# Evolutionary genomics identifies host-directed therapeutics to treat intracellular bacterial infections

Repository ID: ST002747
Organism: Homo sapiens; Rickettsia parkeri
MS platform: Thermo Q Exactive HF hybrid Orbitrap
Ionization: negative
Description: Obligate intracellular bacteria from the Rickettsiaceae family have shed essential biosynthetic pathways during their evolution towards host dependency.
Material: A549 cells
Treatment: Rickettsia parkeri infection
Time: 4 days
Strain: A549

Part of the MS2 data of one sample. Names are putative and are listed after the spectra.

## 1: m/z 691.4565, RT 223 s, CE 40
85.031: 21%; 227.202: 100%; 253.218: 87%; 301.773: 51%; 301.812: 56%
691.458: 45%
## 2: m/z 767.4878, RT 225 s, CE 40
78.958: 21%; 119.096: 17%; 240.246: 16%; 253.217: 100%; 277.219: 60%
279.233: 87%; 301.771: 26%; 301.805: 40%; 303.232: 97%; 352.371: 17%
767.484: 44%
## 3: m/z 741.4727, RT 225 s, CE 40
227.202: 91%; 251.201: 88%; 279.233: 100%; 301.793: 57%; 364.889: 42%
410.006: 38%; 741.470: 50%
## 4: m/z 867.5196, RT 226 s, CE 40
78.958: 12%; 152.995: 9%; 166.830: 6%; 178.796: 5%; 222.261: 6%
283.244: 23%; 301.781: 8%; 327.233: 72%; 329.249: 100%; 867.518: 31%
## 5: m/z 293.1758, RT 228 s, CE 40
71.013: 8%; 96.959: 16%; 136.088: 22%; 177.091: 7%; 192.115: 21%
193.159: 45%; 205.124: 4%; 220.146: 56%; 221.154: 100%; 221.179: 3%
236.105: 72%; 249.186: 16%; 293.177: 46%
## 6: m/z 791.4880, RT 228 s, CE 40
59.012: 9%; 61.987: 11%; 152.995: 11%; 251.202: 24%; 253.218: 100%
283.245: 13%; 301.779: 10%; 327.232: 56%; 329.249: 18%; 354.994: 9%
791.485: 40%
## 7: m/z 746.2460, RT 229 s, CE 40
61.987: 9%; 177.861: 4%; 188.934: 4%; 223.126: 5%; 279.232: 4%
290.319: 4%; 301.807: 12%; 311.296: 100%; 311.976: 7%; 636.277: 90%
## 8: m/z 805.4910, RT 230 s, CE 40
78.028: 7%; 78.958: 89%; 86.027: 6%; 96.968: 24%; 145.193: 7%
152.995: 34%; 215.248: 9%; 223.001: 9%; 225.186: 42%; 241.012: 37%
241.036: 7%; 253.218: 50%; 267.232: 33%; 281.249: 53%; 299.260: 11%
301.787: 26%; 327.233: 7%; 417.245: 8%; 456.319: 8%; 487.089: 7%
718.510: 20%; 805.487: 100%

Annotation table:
1 (691.4565): Ion C36H68O10P-, likely [M-H]- of C36H69O10P; structure open. Class: Glycerophospholipids.
2 (767.4878): Ion C42H72O10P-, likely [M-H]- of C42H73O10P; structure open. Estimated probability 0.96.
3 (741.4727): Peaks explained: 279.233 C18H31O2-, 251.201 C16H27O2-, 227.202 C14H27O2-. Ion C40H70O10P-, likely [M-H]- of C40H71O10P; structure open. Class: Glycerophospholipids. Estimated probability 0.93.
4 (867.5196): Level 3: PG 22:5_22:6 | C50H77O10P | [M-H]-.
5 (293.1758): The ion is best explained as C17H25O4-.
6 (791.4880): Level 3: PG 16:1_22:6 | C44H73O10P | [M-H]-.
7 (746.2460): Unassigned.
8 (805.4910): Level 3: PI 32:2 | C41H75O13P | [M-H]-.
